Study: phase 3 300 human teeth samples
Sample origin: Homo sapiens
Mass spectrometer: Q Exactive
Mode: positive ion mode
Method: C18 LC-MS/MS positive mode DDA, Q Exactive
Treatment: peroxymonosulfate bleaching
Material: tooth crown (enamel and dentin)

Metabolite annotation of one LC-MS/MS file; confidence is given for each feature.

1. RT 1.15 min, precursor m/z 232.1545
strong (>30%): 125.0966 [C8H13O+ loss of C3H9NO3] 169.0862 [C9H13O3+ loss of C2H9NO]
medium (5-30%): 83.0495 [C5H7O+ loss of C6H15NO3] 95.0856 [C7H11+ loss of C4H11NO4] 109.0652 [C7H9O+ loss of C4H13NO3] 123.0809 127.0392 [C6H7O3+ loss of C5H15NO] 127.0756 [C7H11O2+ loss of C4H11NO2] 151.0755 [C9H11O2+ loss of C2H11NO2] 155.0710 [C8H11O3+ loss of C3H11NO] 161.0601 179.0705 197.0813 215.0919
Call: Likely formula C11H18O4 ([M+NH4]+, ion C11H22NO4+). Estimated probability 0.94.

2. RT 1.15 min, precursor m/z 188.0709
strong (>30%): 111.0807 125.0965 146.0603 [C9H8NO+ loss of C2H2O] 188.0708 [precursor]
medium (5-30%): 83.0857 93.0701 107.0856 109.0648 118.0652 [C8H8N+ loss of C3H2O2] 123.0809 144.0813 [C10H10N+ loss of CO2] 147.0639 153.0914
weak (<5%): 111.0440 [C6H7O2+ loss of C5H3N]
Call: The ion is C11H10NO2+. Estimated probability 1.00.

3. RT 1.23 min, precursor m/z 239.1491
strong (>30%): 89.0599 [C4H9O2+ loss of C6H14O4] 105.0338 [C7H5O+ loss of C3H18O5]
medium (5-30%): 59.0497 [C3H7O+ loss of C7H16O5] 101.0598 [C5H9O2+ loss of C5H14O4] 133.0863 [C6H13O3+ loss of C4H10O3] 149.0600 163.0754
weak (<5%): 70.0656
Call: Likely formula C10H22O6 ([M+H]+, ion C10H23O6+). Likely class: Organooxygen compounds. Estimated probability 0.99.
Chance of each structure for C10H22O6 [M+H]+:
- pentaethylene glycol, OCCOCCOCCOCCOCCO: 0.30
- something else: 0.70

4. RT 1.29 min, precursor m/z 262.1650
strong (>30%): 101.0600 [C5H9O2+ loss of C7H15NO3] 169.0862 [C9H13O3+ loss of C3H11NO2]
medium (5-30%): 72.0811 95.0853 [C7H11+ loss of C5H13NO5] 97.0649 [C6H9O+ loss of C6H15NO4] 109.0652 [C7H9O+ loss of C5H15NO4] 121.1015 [C9H13+ loss of C3H11NO5] 123.0806 165.1639 167.1068 [C10H15O2+ loss of C2H9NO3] 170.0889 209.1167 227.1290 [C12H19O4+ loss of H2O + NH3]
weak (<5%): 60.9555
Call: The ion is C12H24NO5+. Estimated probability 1.00.

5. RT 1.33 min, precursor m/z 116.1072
strong (>30%): 116.1073 [precursor]
medium (5-30%): 57.0704 [C4H9+ loss of C2H5NO] 58.0293 [C2H4NO+ loss of C4H10] 74.0604 [C3H8NO+ loss of C3H6]
weak (<5%): 56.0500 [C3H6N+ loss of C3H8O] 57.0340 [C3H5O+ loss of C3H9N] 85.0649 [C5H9O+ loss of CH5N] 97.0648 98.0967 [C6H12N+ loss of H2O]
Call: The ion is C6H14NO+. Estimated probability 1.00.

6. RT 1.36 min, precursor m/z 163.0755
strong (>30%): 105.0337 [C7H5O+ loss of C3H6O] 163.0755 [precursor]
medium (5-30%): 84.9600 116.0709
Call: Likely formula C10H10O2 ([M+H]+, ion C10H11O2+). Estimated probability 0.91.
Chance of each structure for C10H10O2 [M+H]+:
- Allyl benzoate, C=CCOC(=O)c1ccccc1: 0.25
- Benzoylacetone, CC(=O)CC(=O)c1ccccc1: 0.06
- 1-(7-methoxycyclohepta-1,3,4,6-tetraen-1-yl)ethanone, COC1=CC=C=CC=C1C(C)=O: 0.04
- something else: 0.65

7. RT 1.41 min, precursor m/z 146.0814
strong (>30%): 70.0655 [C4H8N+ loss of C2H4O3] 102.0915 [C5H12NO+ loss of CO2] 114.0552 [C5H8NO2+ loss of CH4O]
medium (5-30%): 53.0391 [C4H5+ loss of C2H7NO3] 85.0650 [C5H9O+ loss of CH3NO2]
weak (<5%): 87.0679
Call: Likely formula C6H11NO3 ([M+H]+, ion C6H12NO3+). Estimated probability 0.90.

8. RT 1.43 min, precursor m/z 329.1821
strong (>30%): 60.0449 [C2H6NO+] 105.0660 [C3H9N2O2+] 197.1290 [C10H17N2O2+ loss of C4H8N2O3]
medium (5-30%): 74.0967 [C4H12N+] 84.0445 [C4H6NO+] 86.0966 [C5H12N+] 87.0555 [C3H7N2O+] 129.0659 [C5H9N2O2+] 198.1325 225.1232 [C11H17N2O3+ loss of C3H8N2O2] 311.1723 [C14H23N4O4+ loss of H2O] 312.1576
weak (<5%): 129.1028 [C6H13N2O+] 200.1394 [C9H18N3O2+ loss of C5H7NO3]
Call: Likely formula C14H24N4O5 ([M+H]+, ion C14H25N4O5+). Estimated probability 0.89.
Chance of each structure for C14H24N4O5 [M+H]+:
- CC(C)CC(NC(=O)C1CCC(=O)N1)C(=O)NC(CO)C(N)=O (in silico): 0.10
- something else: 0.90

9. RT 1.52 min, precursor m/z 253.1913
strong (>30%): 123.1171 [C9H15+ loss of C5H10N2O2] 180.1022 [C10H14NO2+ loss of C4H11N] 253.1913 [precursor]
weak (<5%): 114.0551 [C5H8NO2+ loss of C9H17N] 124.1204 165.0664 236.1651 [C14H22NO2+ loss of NH3]
Call: Likely formula C14H24N2O2 ([M+H]+, ion C14H25N2O2+). Estimated probability 0.88.
Chance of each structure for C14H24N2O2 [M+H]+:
- 1-(2,2,6,6-tetramethylpiperidin-4-yl)piperidine-2,6-dione, CC1(C)CC(N2C(=O)CCCC2=O)CC(C)(C)N1: 0.13
- CC1CC(=O)N(C2CC(C)(C)NC(C)(C)C2)C1=O: 0.12
- something else: 0.75

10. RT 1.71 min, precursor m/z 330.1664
strong (>30%): 60.0449 [C2H6NO+] 86.0966 [C5H12N+] 106.0501 [C3H8NO3+] 197.1291 [C10H17N2O2+ loss of C4H7NO4]
medium (5-30%): 84.0447 [C4H6NO+] 88.0396 [C3H6NO2+] 129.0662 [C5H9N2O2+] 141.0661 [C6H9N2O2+ loss of C8H15NO4] 198.1323 225.1236 [C11H17N2O3+ loss of C3H7NO3]
Call: The ion is C14H24N3O6+. Estimated probability 1.00.
Chance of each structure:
- Glu-Leu-Ser, CC(C)CC(NC(=O)C(N)CCC(=O)O)C(=O)NC(CO)C(=O)O as [M+H-H2O]+: 0.12
- CC(C)CC(NC(=O)C1CCC(=O)N1)C(=O)NC(CO)C(=O)O as [M+H]+ (in silico): 0.07
- Glu-Ile-Ser, CCC(C)C(NC(=O)C(N)CCC(=O)O)C(=O)NC(CO)C(=O)O as [M+H-H2O]+: 0.04
- something else: 0.77

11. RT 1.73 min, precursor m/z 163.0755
strong (>30%): 105.0337 [C7H5O+ loss of C3H6O] 163.0755 [precursor]
medium (5-30%): 116.0706 147.0445 [C9H7O2+ loss of CH4]
weak (<5%): 84.9599
Call: The ion is C10H11O2+. Estimated probability 1.00.
Chance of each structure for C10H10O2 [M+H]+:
- Benzoylacetone, CC(=O)CC(=O)c1ccccc1: 0.48
- Allyl benzoate, C=CCOC(=O)c1ccccc1: 0.10
- something else: 0.42

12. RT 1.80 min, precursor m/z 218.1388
strong (>30%): 183.1020 [C10H15O3+ loss of H2O + NH3]
medium (5-30%): 95.0854 [C7H11+ loss of C3H9NO4] 99.0441 [C5H7O2+ loss of C5H13NO2] 123.0807 127.0758 [C7H11O2+ loss of C3H9NO2] 137.0963 [C9H13O+ loss of CH7NO3] 155.1069 [C9H15O2+ loss of CH5NO2] 165.0911 [C10H13O2+ loss of 2 H2O + NH3] 184.1056 201.1125 [C10H17O4+ loss of NH3]
weak (<5%): 97.0649 [C6H9O+ loss of C4H11NO3] 141.0915 [C8H13O2+ loss of C2H7NO2]
Call: Likely formula C10H16O4 ([M+NH4]+, ion C10H20NO4+). Estimated probability 0.99.
Chance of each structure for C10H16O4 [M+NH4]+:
- 6,9-dioxo-decanoic acid, CC(=O)CCC(=O)CCCCC(=O)O: 0.18
- something else: 0.82

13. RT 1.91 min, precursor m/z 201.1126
strong (>30%): 95.0858 [C7H11+ loss of C3H6O4] 99.0442 [C5H7O2+ loss of C5H10O2] 123.0807 137.0964 [C9H13O+ loss of CH2O2 + H2O] 155.1069 [C9H15O2+ loss of CH2O2] 165.0913 [C10H13O2+ loss of 2 H2O] 183.1022 [C10H15O3+ loss of H2O]
medium (5-30%): 97.0649 [C6H9O+ loss of C4H8O3] 109.1016 [C8H13+ loss of C2H4O4] 113.0597 [C6H9O2+ loss of C4H8O2] 125.0600 [C7H9O2+ loss of C3H8O2] 127.0757 [C7H11O2+ loss of C3H6O2] 131.9750 141.0914 [C8H13O2+ loss of C2H4O2]
Call: The ion is C10H17O4+. Estimated probability 1.00.

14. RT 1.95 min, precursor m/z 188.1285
strong (>30%): 111.0807 [C7H11O+ loss of C2H7NO2] 125.0965 [C8H13O+ loss of CH5NO2] 153.0913 [C9H13O2+ loss of H2O + NH3]
medium (5-30%): 69.0702 [C5H9+ loss of C4H9NO3] 70.0654 81.0701 [C6H9+ loss of C3H9NO3] 83.0857 [C6H11+ loss of C3H7NO3] 93.0702 [C7H9+ loss of C2H9NO3] 107.0855 [C8H11+ loss of CH7NO3] 109.0650 [C7H9O+ loss of C2H9NO2] 111.0442 [C6H7O2+ loss of C3H11NO] 118.0654 123.0807 171.1019 [C9H15O3+ loss of NH3]
Call: Likely formula C9H14O3 ([M+NH4]+, ion C9H18NO3+). Estimated probability 0.93.
Chance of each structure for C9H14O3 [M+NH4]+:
- 5-acetyl-4,4,5-trimethyloxolan-2-one, CC(=O)C1(C)OC(=O)CC1(C)C: 0.06
- 7-acetyl-7-methyloxepan-2-one, CC(=O)C1(C)CCCCC(=O)O1: 0.04
- something else: 0.90

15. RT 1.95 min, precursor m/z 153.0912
strong (>30%): 93.0700 [C7H9+ loss of C2H4O2] 111.0808 [C7H11O+ loss of C2H2O] 136.0761
medium (5-30%): 59.0734 86.0602 91.0543 [C7H7+ loss of C2H6O2] 95.0494 [C6H7O+ loss of C3H6O] 102.0217 107.0857 [C8H11+ loss of CH2O2] 108.0809 124.0764 130.0170 135.0809 [C9H11O+ loss of H2O] 153.0910 [precursor]
Call: The ion is C9H13O2+. Estimated probability 0.99.

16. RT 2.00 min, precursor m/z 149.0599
strong (>30%): 105.0337 [C7H5O+ loss of C2H4O] 149.0601 [precursor]
medium (5-30%): 59.0495 73.0652 105.9633
weak (<5%): 89.9400 106.0367 107.9499 130.9665
Call: The ion is C9H9O2+. Estimated probability 0.98.
Chance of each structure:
- 2-Hydroxyethyl benzoate, O=C(OCCO)c1ccccc1 as [M+H-H2O]+: 0.22
- Vinyl benzoate, C=COC(=O)c1ccccc1 as [M+H]+: 0.05
- Cinnamic acid, O=C(O)C=Cc1ccccc1 as [M+H]+: 0.04
- something else: 0.69

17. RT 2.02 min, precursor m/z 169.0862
strong (>30%): 100.1122 111.0807 [C7H11O+ loss of C2H2O2] 125.0964 [C8H13O+ loss of CO2]
medium (5-30%): 55.0548 [C4H7+ loss of C5H6O3] 69.0703 [C5H9+ loss of C4H4O3] 83.0858 [C6H11+ loss of C3H2O3] 84.0810 86.0965 88.9526 93.0700 [C7H9+ loss of C2H4O3] 107.0858 [C8H11+ loss of CH2O3] 110.0682 111.0442 [C6H7O2+ loss of C3H6O] 153.0914
Call: The ion is C9H13O3+. Estimated probability 1.00.

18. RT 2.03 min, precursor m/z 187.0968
strong (>30%): 109.0650 [C7H9O+ loss of C2H6O3]
medium (5-30%): 81.0701 [C6H9+ loss of C3H6O4] 110.0682 111.0441 [C6H7O2+ loss of C3H8O2] 111.0806 [C7H11O+ loss of C2H4O3] 123.0807 125.0964 [C8H13O+ loss of CH2O3] 127.0393 [C6H7O3+ loss of C3H8O] 127.0754 [C7H11O2+ loss of C2H4O2] 129.0550 [C6H9O3+ loss of C3H6O] 141.0915 [C8H13O2+ loss of CH2O2] 153.0912 155.0340 169.0860 [C9H13O3+ loss of H2O]
Call: The ion is C9H15O4+. Estimated probability 0.99.

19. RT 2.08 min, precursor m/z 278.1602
strong (>30%): 97.0650 [C6H9O+ loss of C6H15NO5] 115.0757 [C6H11O2+ loss of C6H13NO4]
medium (5-30%): 55.0548 [C4H7+] 57.0340 [C3H5O+] 69.0703 [C5H9+] 101.0600 [C5H9O2+ loss of C7H15NO4] 109.0650 [C7H9O+ loss of C5H15NO5] 123.0812 125.0600 [C7H9O2+ loss of C5H15NO4] 165.0915 [C10H13O2+ loss of C2H11NO4] 169.0860 [C9H13O3+ loss of C3H11NO3]
weak (<5%): 99.0439 [C5H7O2+ loss of C7H17NO4] 111.0441 [C6H7O2+ loss of C6H17NO4]
Call: Likely formula C12H20O6 ([M+NH4]+, ion C12H24NO6+). Estimated probability 0.92.

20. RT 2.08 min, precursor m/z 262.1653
strong (>30%): 101.0599 [C5H9O2+ loss of C7H15NO3] 169.0863 [C9H13O3+ loss of C3H11NO2]
medium (5-30%): 97.0649 [C6H9O+ loss of C6H15NO4] 99.0805 [C6H11O+ loss of C6H13NO4] 109.0650 [C7H9O+ loss of C5H15NO4] 111.0443 [C6H7O2+ loss of C6H17NO3] 121.1016 [C9H13+ loss of C3H11NO5] 123.0809 127.0757 [C7H11O2+ loss of C5H13NO3] 167.0703 [C9H11O3+ loss of C3H13NO2] 170.0898 227.1287 [C12H19O4+ loss of H2O + NH3]
weak (<5%): 59.0498 [C3H7O+] 209.1169 [C12H17O3+ loss of 2 H2O + NH3]
Call: Likely formula C12H20O5 ([M+NH4]+, ion C12H24NO5+). Estimated probability 0.96.

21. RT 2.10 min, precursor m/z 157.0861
strong (>30%): 97.0650 [C6H9O+ loss of C2H4O2] 99.0442 [C5H7O2+ loss of C3H6O] 106.9922 125.0029
medium (5-30%): 57.0340 [C3H5O+ loss of C5H8O2] 58.0657 69.0704 [C5H9+ loss of C3H4O3] 73.0651 [C4H9O+ loss of C4H4O2] 85.0285 [C4H5O2+ loss of C4H8O] 93.0700 [C7H9+ loss of CH2O2 + H2O] 111.0806 [C7H11O+ loss of CH2O2] 125.0602 [C7H9O2+ loss of CH4O] 139.0758 [C8H11O2+ loss of H2O] 157.0862 [precursor]
Call: The ion is C8H13O3+. Estimated probability 1.00.

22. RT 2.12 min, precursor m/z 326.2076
strong (>30%): 70.0655 [C4H8N+] 116.0709 [C5H10NO2+] 183.1497 [C10H19N2O+ loss of C6H9NO3]
medium (5-30%): 86.0967 [C5H12N+] 184.1527 211.1444 [C11H19N2O2+ loss of C5H9NO2] 229.1552 [C11H21N2O3+ loss of C5H7NO]
Call: Likely formula C16H27N3O4 ([M+H]+, ion C16H28N3O4+). Likely class: Carboxylic acids and derivatives. Estimated probability 0.99.
Chance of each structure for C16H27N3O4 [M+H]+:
- Pro-Leu-Pro, CC(C)CC(NC(=O)C1CCCN1)C(=O)N1CCCC1C(=O)O: 0.21
- Pro-Ile-Pro, CCC(C)C(NC(=O)C1CCCN1)C(=O)N1CCCC1C(=O)O: 0.18
- something else: 0.61

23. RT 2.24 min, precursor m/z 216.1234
strong (>30%): 181.0863 [C10H13O3+ loss of H2O + NH3]
medium (5-30%): 95.0493 [C6H7O+ loss of C4H11NO3] 97.0649 [C6H9O+ loss of C4H9NO3] 99.0442 [C5H7O2+ loss of C5H11NO2] 111.0807 [C7H11O+ loss of C3H7NO3] 123.0803 135.0807 [C9H11O+ loss of CH7NO3] 139.0764 [C8H11O2+ loss of C2H7NO2] 153.0913 [C9H13O2+ loss of CH5NO2] 163.0758 [C10H11O2+ loss of 2 H2O + NH3] 182.0900 199.0972 [C10H15O4+ loss of NH3]
Call: Likely formula C10H14O4 ([M+NH4]+, ion C10H18NO4+). Estimated probability 0.96.
Chance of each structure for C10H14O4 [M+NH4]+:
- 1-(2-methyl-5-oxooxolan-2-yl)pentane-1,4-dione, CC(=O)CCC(=O)C1(C)CCC(=O)O1: 0.15
- 5-methyl-5-[(5-oxooxolan-2-yl)methyl]oxolan-2-one, CC1(CC2CCC(=O)O2)CCC(=O)O1: 0.03
- something else: 0.82

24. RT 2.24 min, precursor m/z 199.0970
strong (>30%): 95.0493 [C6H7O+ loss of C4H8O3] 135.0807 [C9H11O+ loss of CH2O2 + H2O] 163.0757 [C10H11O2+ loss of 2 H2O] 181.0863 [C10H13O3+ loss of H2O]
medium (5-30%): 93.0700 [C7H9+ loss of C3H6O4] 97.0650 [C6H9O+ loss of C4H6O3] 99.0443 [C5H7O2+ loss of C5H8O2] 111.0808 [C7H11O+ loss of C3H4O3] 115.0870 121.0651 [C8H9O+ loss of C2H6O3] 123.0809 130.9668 139.0760 [C8H11O2+ loss of C2H4O2] 153.0916 [C9H13O2+ loss of CH2O2]
Call: The ion is C10H15O4+. Estimated probability 1.00. Possibly an in-source product of 23.

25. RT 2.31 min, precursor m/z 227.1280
strong (>30%): 95.0493 [C6H7O+ loss of C6H12O3] 99.0442 [C5H7O2+ loss of C7H12O2] 109.0651 [C7H9O+ loss of C5H10O3] 153.0913 [C9H13O2+ loss of C3H6O2] 169.1227 [C10H17O2+ loss of C2H2O2]
medium (5-30%): 71.0495 [C4H7O+ loss of C8H12O3] 93.0700 [C7H9+ loss of C5H10O4] 95.0859 [C7H11+ loss of C5H8O4] 97.0648 [C6H9O+ loss of C6H10O3] 101.0599 [C5H9O2+ loss of C7H10O2] 107.0857 [C8H11+ loss of C4H8O4] 123.0808 135.0808 [C9H11O+ loss of C3H8O3] 151.1120 [C10H15O+ loss of C2H4O3]
Call: The ion is C12H19O4+. Estimated probability 0.99.

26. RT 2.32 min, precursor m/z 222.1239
strong (>30%): 72.0811 [C4H10N+ loss of C7H6N2O2] 129.1026 [C6H13N2O+ loss of C5H3NO]
medium (5-30%): 70.0655 [C4H8N+ loss of C7H8N2O2] 84.0810 [C5H10N+ loss of C6H6N2O2] 94.0288 123.0555 [C6H7N2O+ loss of C5H9NO] 151.0506 [C7H7N2O2+ loss of C4H9N] 155.0823 [C7H11N2O2+ loss of C4H5N] 163.0865 204.1388 222.1242 [precursor]
weak (<5%): 80.0498 101.0600 177.1022
Call: Level 3: related to the [M+H]+ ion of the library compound, O=C(NCC(=O)N1CCCC1)Nc1ccc2ccccc2c1, with -C6H4 (-76.0313 Da). Likely C11H15N3O2, observed as [M+H]+. The formula is firmer than the structure.

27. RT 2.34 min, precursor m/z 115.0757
strong (>30%): 57.0341 [C3H5O+ loss of C3H6O] 97.0650 [C6H9O+ loss of H2O]
medium (5-30%): 55.0548 [C4H7+ loss of C2H4O2] 59.0495 [C3H7O+ loss of C3H4O] 69.0703 [C5H9+ loss of CH2O2] 70.0655 72.0811 72.9375 75.0443 [C3H7O2+ loss of C3H4] 115.0756 [precursor]
weak (<5%): 73.0651 [C4H9O+ loss of C2H2O] 86.0602
Call: The ion is C6H11O2+. Estimated probability 1.00.

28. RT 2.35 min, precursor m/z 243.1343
strong (>30%): 84.0446 [C4H6NO+ loss of C7H13NO3] 85.0479 86.0966 [C5H12N+ loss of C6H7NO4] 87.0999 109.0651 [C7H9O+ loss of C4H10N2O3] 132.1023 [C6H14NO2+ loss of C5H5NO2] 133.1059 169.0863 [C9H13O3+ loss of C2H6N2O] 198.1327
medium (5-30%): 101.0599 [C5H9O2+ loss of C6H10N2O2] 111.0443 [C6H7O2+ loss of C5H12N2O2] 121.1013 [C9H13+ loss of C2H6N2O4] 123.0808 167.1068 [C10H15O2+ loss of CH4N2O2]
Call: Likely formula C11H18N2O4 ([M+H]+, ion C11H19N2O4+). Estimated probability 0.96.

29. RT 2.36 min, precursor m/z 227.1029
strong (>30%): 125.0601 [C7H9O2+ loss of C3H6N2O2] 166.0865 [C9H12NO2+ loss of CH3NO2] 184.0972 [C9H14NO3+ loss of HNCO]
medium (5-30%): 61.0402 95.0857 [C7H11+ loss of C3H4N2O4] 109.0651 [C7H9O+ loss of C3H6N2O3] 123.0807 124.0761 [C7H10NO+ loss of C3H5NO3] 138.0919 [C8H12NO+ loss of C2H3NO3] 139.0755 [C8H11O2+ loss of C2H4N2O2] 140.1073 [C8H14NO+ loss of C2HNO3] 142.0503 [C6H8NO3+ loss of C4H7NO] 167.0705 [C9H11O3+ loss of CH4N2O] 169.0863 [C9H13O3+ loss of CH2N2O]
Call: Likely formula C10H14N2O4 ([M+H]+, ion C10H15N2O4+). Estimated probability 0.95.

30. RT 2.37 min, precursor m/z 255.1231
strong (>30%): 111.0444 [C6H7O2+ loss of C7H12O3] 123.0809 137.0966 [C9H13O+ loss of C4H6O4] 139.1121 [C9H15O+ loss of C4H4O4] 191.1068 [C12H15O2+ loss of CH2O2 + H2O]
medium (5-30%): 109.0648 [C7H9O+ loss of C6H10O4] 139.0757 [C8H11O2+ loss of C5H8O3] 149.0601 [C9H9O2+ loss of C4H10O3] 149.0965 [C10H13O+ loss of C3H6O4] 167.1069 [C10H15O2+ loss of C3H4O3] 177.0912 [C11H13O2+ loss of C2H6O3] 179.1068 [C11H15O2+ loss of C2H4O3] 201.0918 [C13H13O2+ loss of 3 H2O] 219.1019 [C13H15O3+ loss of 2 H2O]
Call: The ion is best explained as C13H19O5+.

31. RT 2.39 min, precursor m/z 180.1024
strong (>30%): 180.1023 [precursor]
medium (5-30%): 123.0808 134.0969 [C9H12N+ loss of CH2O2] 135.0807 [C9H11O+ loss of CH3NO] 152.1073 [C9H14NO+ loss of CO] 162.0916 [C10H12NO+ loss of H2O]
weak (<5%): 94.0653 [C6H8N+ loss of C4H6O2] 111.9686 121.1014 [C9H13+ loss of CHNO2] 137.0964 [C9H13O+ loss of HNCO] 139.0632 144.0806 [C10H10N+ loss of 2 H2O] 152.0713 [C8H10NO2+ loss of C2H4] 163.0755 [C10H11O2+ loss of NH3]
Call: Likely formula C10H13NO2 ([M+H]+, ion C10H14NO2+). Estimated probability 0.91.

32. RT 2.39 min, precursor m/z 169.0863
strong (>30%): 111.0807 [C7H11O+ loss of C2H2O2] 125.0964 [C8H13O+ loss of CO2]
medium (5-30%): 55.0548 [C4H7+ loss of C5H6O3] 69.0703 [C5H9+ loss of C4H4O3] 71.0496 [C4H7O+ loss of C5H6O2] 83.0858 [C6H11+ loss of C3H2O3] 93.0701 [C7H9+ loss of C2H4O3] 100.1123 107.0858 [C8H11+ loss of CH2O3] 109.0650 [C7H9O+ loss of C2H4O2] 110.0682 111.0440 [C6H7O2+ loss of C3H6O] 124.0844 153.0913
Call: The ion is C9H13O3+. Estimated probability 1.00.

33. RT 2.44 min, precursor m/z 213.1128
strong (>30%): 107.0858 [C8H11+ loss of C3H6O4] 109.0651 [C7H9O+ loss of C4H8O3] 153.0916 [C9H13O2+ loss of C2H4O2]
medium (5-30%): 93.0701 [C7H9+ loss of C4H8O4] 95.0491 [C6H7O+ loss of C5H10O3] 97.0651 [C6H9O+ loss of C5H8O3] 99.0442 [C5H7O2+ loss of C6H10O2] 111.0810 [C7H11O+ loss of C4H6O3] 135.0808 [C9H11O+ loss of C2H6O3] 137.0601 [C8H9O2+ loss of C3H8O2] 137.0966 [C9H13O+ loss of C2H4O3] 149.0960 [C10H13O+ loss of CH2O2 + H2O] 177.0914 [C11H13O2+ loss of 2 H2O] 213.1141 [precursor]
Call: The ion is C11H17O4+. Estimated probability 1.00.
